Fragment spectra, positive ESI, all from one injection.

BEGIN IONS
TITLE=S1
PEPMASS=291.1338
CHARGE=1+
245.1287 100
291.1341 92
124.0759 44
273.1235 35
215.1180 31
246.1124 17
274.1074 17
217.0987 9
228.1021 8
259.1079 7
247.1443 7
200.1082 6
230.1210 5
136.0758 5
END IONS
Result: The ion is C15H19N2O4+. tR 4.0 min.
Fragment ions: 124.0759 C7H10NO+; 136.0758 C8H10NO+; 200.1082 C13H14NO+ loss of C2H5NO3; 215.1180 C13H15N2O+ loss of C2H4O3; 217.0987 C12H13N2O2+ loss of C3H6O2; 228.1021 C14H14NO2+ loss of CH5NO2; 245.1287 C14H17N2O2+ loss of CH2O2; 246.1124 C14H16NO3+ loss of CH3NO; 247.1443 C14H19N2O2+ loss of CO2; 259.1079 C14H15N2O3+ loss of CH4O; 273.1235 C15H17N2O3+ loss of H2O; 274.1074 C15H16NO4+ loss of NH3; 291.1341 precursor

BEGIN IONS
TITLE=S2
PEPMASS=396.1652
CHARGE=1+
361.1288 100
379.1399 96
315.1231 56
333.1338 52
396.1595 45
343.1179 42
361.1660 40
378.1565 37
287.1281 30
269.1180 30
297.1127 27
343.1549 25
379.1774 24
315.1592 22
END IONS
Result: The ion is C19H26NO8+. tR 4.3 min.
Fragment ions: 269.1180 C17H17O3+; 287.1281 C17H19O4+; 297.1127 C18H17O4+ loss of CH9NO4; 315.1231 C18H19O5+ loss of CH7NO3; 333.1338 C18H21O6+ loss of CH5NO2; 343.1179 C19H19O6+ loss of 2 H2O + NH3; 361.1288 C19H21O7+ loss of H2O + NH3; 378.1565 C19H24NO7+ loss of H2O; 379.1399 C19H23O8+ loss of NH3

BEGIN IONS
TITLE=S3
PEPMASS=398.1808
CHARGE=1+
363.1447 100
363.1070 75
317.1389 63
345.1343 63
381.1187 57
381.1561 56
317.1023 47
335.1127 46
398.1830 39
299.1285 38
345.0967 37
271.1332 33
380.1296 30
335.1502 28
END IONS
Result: C19H28NO8+; most likely C19H24O8 as [M+NH4]+. No structure assigned. tR 4.0 min.
Fragment ions: 271.1332 C17H19O3+; 299.1285 C18H19O4+ loss of CH9NO4; 317.1023 C17H17O6+ loss of C2H11NO2; 317.1389 C18H21O5+ loss of CH7NO3; 335.1127 C17H19O7+ loss of C2H9NO; 335.1502 C18H23O6+ loss of CH5NO2; 345.1343 C19H21O6+ loss of 2 H2O + NH3; 363.1447 C19H23O7+ loss of H2O + NH3; 381.1561 C19H25O8+ loss of NH3; 398.1830 precursor

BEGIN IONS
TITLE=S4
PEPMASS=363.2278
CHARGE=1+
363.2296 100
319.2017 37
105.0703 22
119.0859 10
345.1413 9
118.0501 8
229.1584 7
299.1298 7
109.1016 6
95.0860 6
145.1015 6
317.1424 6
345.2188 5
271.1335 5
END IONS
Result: The ion is C20H31N2O4+. tR 4.2 min.
Fragment ions: 95.0860 C7H11+; 105.0703 C8H9+; 109.1016 C8H13+; 118.0501 C4H8NO3+; 119.0859 C9H11+; 229.1584 C16H21O+; 271.1335 C17H19O3+ loss of C3H12N2O; 319.2017 C18H27N2O3+ loss of C2H4O; 345.2188 C20H29N2O3+ loss of H2O; 363.2296 precursor

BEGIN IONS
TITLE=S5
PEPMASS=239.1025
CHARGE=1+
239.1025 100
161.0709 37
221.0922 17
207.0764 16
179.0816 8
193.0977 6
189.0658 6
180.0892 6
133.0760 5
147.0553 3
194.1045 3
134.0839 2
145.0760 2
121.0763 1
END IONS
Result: C11H15N2O4+; most likely C11H14N2O4 as [M+H]+. No structure assigned. tR 4.2 min.
Ranked candidates for C11H14N2O4 [M+H]+: 3-[5-(3-methoxy-3-oxopropyl)pyrazin-2-yl]propanoic acid, COC(=O)CCc1cnc(CCC(=O)O)cn1 0.17; none of these 0.83
Fragment ions: 133.0760 C8H9N2+; 145.0760 C9H9N2+ loss of C2H6O4; 147.0553 C8H7N2O+ loss of C3H8O3; 161.0709 C9H9N2O+ loss of C2H6O3; 179.0816 C9H11N2O2+ loss of C2H4O2; 180.0892 C9H12N2O2+•; 189.0658 C10H9N2O2+ loss of CH6O2; 193.0977 C10H13N2O2+ loss of CH2O2; 207.0764 C10H11N2O3+ loss of CH4O; 221.0922 C11H13N2O3+ loss of H2O; 239.1025 precursor

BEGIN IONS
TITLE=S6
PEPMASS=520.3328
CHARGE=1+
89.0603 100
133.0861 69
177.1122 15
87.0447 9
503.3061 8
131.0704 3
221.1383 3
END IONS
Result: Level 2: undecaethylene glycol | C22H46O12 | [M+NH4]+ | OCCOCCOCCOCCOCCOCCOCCOCCOCCOCCOCCO. (Organooxygen compounds). tR 4.2 min.
Fragment ions: 87.0447 C4H7O2+; 89.0603 C4H9O2+; 131.0704 C6H11O3+; 177.1122 C8H17O4+; 221.1383 C10H21O5+

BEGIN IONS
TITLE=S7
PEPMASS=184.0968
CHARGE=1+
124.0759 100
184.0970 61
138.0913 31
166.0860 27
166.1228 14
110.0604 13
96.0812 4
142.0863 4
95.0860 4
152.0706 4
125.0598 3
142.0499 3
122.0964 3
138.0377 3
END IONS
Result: The ion is C9H14NO3+. tR 4.0 min.
Fragment ions: 96.0812 C6H10N+ loss of C3H4O3; 110.0604 C6H8NO+ loss of C3H6O2; 124.0759 C7H10NO+ loss of C2H4O2; 138.0913 C8H12NO+ loss of CH2O2; 142.0863 C7H12NO2+ loss of C2H2O; 166.0860 C9H12NO2+ loss of H2O; 184.0970 precursor

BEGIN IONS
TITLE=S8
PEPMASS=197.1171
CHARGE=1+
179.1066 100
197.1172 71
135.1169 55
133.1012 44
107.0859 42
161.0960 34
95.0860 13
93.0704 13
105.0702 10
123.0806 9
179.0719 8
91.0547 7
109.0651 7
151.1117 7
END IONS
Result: Loliolide, C11H16O3, [M+H]+, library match (level 2). SMILES CC1(C)CC(O)CC2(C)OC(=O)C=C12. Class: Benzofurans. tR 4.4 min.
Fragment ions: 91.0547 C7H7+; 93.0704 C7H9+; 95.0860 C7H11+; 105.0702 C8H9+ loss of C3H8O3; 107.0859 C8H11+ loss of C3H6O3; 109.0651 C7H9O+ loss of C4H8O2; 123.0806 C8H11O+ loss of C3H6O2; 135.1169 C10H15+ loss of CH2O3; 151.1117 C10H15O+ loss of CH2O2; 161.0960 C11H13O+ loss of 2 H2O; 179.1066 C11H15O2+ loss of H2O; 197.1172 precursor

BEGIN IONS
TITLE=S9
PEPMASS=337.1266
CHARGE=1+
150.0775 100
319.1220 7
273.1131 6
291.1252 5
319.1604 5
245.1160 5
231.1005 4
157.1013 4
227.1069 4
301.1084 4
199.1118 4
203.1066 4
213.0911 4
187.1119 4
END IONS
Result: No confident match or formula. tR 4.4 min.

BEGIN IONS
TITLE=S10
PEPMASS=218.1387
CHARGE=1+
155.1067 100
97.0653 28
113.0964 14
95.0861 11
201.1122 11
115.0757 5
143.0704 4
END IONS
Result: The ion is C10H20NO4+. tR 4.3 min.
Fragment ions: 95.0861 C7H11+; 97.0653 C6H9O+; 113.0964 C7H13O+; 115.0757 C6H11O2+; 143.0704 C7H11O3+ loss of C3H9NO; 155.1067 C9H15O2+ loss of CH5NO2; 201.1122 C10H17O4+ loss of NH3

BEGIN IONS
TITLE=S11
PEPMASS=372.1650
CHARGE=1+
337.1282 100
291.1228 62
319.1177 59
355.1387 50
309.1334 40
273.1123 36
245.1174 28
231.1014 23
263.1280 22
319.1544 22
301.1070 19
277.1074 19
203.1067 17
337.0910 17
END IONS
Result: C17H26NO8+; most likely C17H22O8 as [M+NH4]+. No structure assigned. tR 4.2 min.
Fragment ions: 203.1067 C13H15O2+; 231.1014 C14H15O3+; 245.1174 C15H17O3+; 263.1280 C15H19O4+; 273.1123 C16H17O4+ loss of CH9NO4; 277.1074 C15H17O5+ loss of C2H9NO3; 291.1228 C16H19O5+ loss of CH7NO3; 301.1070 C17H17O5+ loss of H9NO3; 309.1334 C16H21O6+ loss of CH5NO2; 319.1177 C17H19O6+ loss of 2 H2O + NH3; 337.1282 C17H21O7+ loss of H2O + NH3

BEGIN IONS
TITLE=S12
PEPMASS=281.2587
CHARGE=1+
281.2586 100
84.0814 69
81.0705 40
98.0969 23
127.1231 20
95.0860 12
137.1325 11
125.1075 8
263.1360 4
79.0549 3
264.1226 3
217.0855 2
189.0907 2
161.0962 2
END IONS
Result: The ion is C17H33N2O+. tR 4.0 min.
Fragment ions: 79.0549 C6H7+; 81.0705 C6H9+; 84.0814 C5H10N+; 95.0860 C7H11+; 98.0969 C6H12N+; 125.1075 C7H13N2+; 127.1231 C7H15N2+; 137.1325 C10H17+; 281.2586 precursor

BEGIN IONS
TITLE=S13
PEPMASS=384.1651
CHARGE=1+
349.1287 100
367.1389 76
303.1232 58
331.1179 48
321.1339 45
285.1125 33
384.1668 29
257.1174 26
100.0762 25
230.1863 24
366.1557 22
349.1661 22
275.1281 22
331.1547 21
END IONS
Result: The ion is C18H26NO8+. tR 4.0 min.
Fragment ions: 257.1174 C16H17O3+; 275.1281 C16H19O4+; 285.1125 C17H17O4+ loss of CH9NO4; 303.1232 C17H19O5+ loss of CH7NO3; 321.1339 C17H21O6+ loss of CH5NO2; 331.1179 C18H19O6+ loss of 2 H2O + NH3; 349.1287 C18H21O7+ loss of H2O + NH3; 366.1557 C18H24NO7+ loss of H2O; 367.1389 C18H23O8+ loss of NH3; 384.1668 precursor

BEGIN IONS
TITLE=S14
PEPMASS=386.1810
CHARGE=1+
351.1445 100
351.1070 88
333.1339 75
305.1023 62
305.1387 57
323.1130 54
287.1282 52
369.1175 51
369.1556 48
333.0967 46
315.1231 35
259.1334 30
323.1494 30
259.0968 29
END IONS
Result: C18H28NO8+; most likely C18H24O8 as [M+NH4]+. No structure assigned. tR 4.0 min.
Fragment ions: 259.0968 C15H15O4+; 259.1334 C16H19O3+; 287.1282 C17H19O4+ loss of CH9NO4; 305.1023 C16H17O6+ loss of C2H11NO2; 305.1387 C17H21O5+ loss of CH7NO3; 315.1231 C18H19O5+ loss of H9NO3; 323.1130 C16H19O7+ loss of C2H9NO; 323.1494 C17H23O6+ loss of CH5NO2; 333.1339 C18H21O6+ loss of 2 H2O + NH3; 351.1445 C18H23O7+ loss of H2O + NH3; 369.1556 C18H25O8+ loss of NH3

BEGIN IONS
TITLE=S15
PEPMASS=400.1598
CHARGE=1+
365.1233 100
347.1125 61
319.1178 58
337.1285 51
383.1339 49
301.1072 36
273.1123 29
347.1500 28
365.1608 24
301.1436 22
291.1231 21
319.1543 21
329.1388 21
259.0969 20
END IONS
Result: C18H26NO9+; most likely C18H22O9 as [M+NH4]+. No structure assigned. tR 3.8 min.
Fragment ions: 259.0969 C15H15O4+; 273.1123 C16H17O4+; 291.1231 C16H19O5+; 301.1072 C17H17O5+ loss of CH9NO4; 319.1178 C17H19O6+ loss of CH7NO3; 337.1285 C17H21O7+ loss of CH5NO2; 365.1233 C18H21O8+ loss of H2O + NH3; 383.1339 C18H23O9+ loss of NH3

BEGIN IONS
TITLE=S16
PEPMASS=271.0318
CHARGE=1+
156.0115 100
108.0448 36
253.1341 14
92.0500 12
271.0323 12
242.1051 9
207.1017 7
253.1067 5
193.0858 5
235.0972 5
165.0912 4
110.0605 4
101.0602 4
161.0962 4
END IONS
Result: [M+H]+ of C9H10N4O2S2: sulfamethizole, Cc1nnc(NS(=O)(=O)c2ccc(N)cc2)s1. Class: Benzene and substituted derivatives. tR 4.2 min.
Ranked candidates for C9H10N4O2S2 [M+H]+: sulfamethizole, Cc1nnc(NS(=O)(=O)c2ccc(N)cc2)s1 0.95; none of these 0.05
Fragment ions: 92.0500 C6H6N+; 108.0448 C6H6NO+; 156.0115 C6H6NO2S+; 271.0323 precursor

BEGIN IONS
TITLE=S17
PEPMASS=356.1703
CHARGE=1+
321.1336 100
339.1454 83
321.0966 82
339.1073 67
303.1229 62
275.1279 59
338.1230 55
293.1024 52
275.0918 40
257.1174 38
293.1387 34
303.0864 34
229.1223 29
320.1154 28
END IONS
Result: C17H26NO7+; most likely C17H22O7 as [M+NH4]+. No structure assigned. tR 3.9 min.
Fragment ions: 229.1223 C15H17O2+; 257.1174 C16H17O3+ loss of CH9NO4; 275.0918 C15H15O5+ loss of C2H11NO2; 275.1279 C16H19O4+ loss of CH7NO3; 293.1024 C15H17O6+ loss of C2H9NO; 293.1387 C16H21O5+ loss of CH5NO2; 303.1229 C17H19O5+ loss of 2 H2O + NH3; 321.1336 C17H21O6+ loss of H2O + NH3; 339.1454 C17H23O7+ loss of NH3

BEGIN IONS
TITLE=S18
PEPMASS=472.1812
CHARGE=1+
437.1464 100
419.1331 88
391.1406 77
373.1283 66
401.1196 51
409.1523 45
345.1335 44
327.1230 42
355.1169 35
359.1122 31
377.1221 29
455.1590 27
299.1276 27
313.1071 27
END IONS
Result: C21H30NO11+; most likely C21H26O11 as [M+NH4]+. No structure assigned. tR 3.8 min.
Fragment ions: 313.1071 C18H17O5+; 327.1230 C19H19O5+; 345.1335 C19H21O6+; 373.1283 C20H21O7+ loss of CH9NO4; 391.1406 C20H23O8+ loss of CH7NO3; 437.1464 C21H25O10+ loss of H2O + NH3

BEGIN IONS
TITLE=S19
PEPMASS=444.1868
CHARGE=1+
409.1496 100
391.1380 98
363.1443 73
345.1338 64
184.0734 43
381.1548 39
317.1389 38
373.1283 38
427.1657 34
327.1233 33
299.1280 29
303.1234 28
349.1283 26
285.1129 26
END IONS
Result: No annotation. tR 4.4 min.

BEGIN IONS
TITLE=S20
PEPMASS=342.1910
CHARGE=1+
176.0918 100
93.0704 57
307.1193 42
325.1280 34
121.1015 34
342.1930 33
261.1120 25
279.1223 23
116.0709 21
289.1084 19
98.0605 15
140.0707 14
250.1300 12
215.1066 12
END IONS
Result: The ion is C17H28NO6+. tR 4.2 min.
Fragment ions: 93.0704 C7H9+; 176.0918 C7H14NO4+; 215.1066 C14H15O2+; 250.1300 C10H20NO6+ loss of C7H8; 261.1120 C15H17O4+ loss of C2H11NO2; 342.1930 precursor

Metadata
Source given for the study: environmental samples
Mass spectrometer: Q Exactive
Preparation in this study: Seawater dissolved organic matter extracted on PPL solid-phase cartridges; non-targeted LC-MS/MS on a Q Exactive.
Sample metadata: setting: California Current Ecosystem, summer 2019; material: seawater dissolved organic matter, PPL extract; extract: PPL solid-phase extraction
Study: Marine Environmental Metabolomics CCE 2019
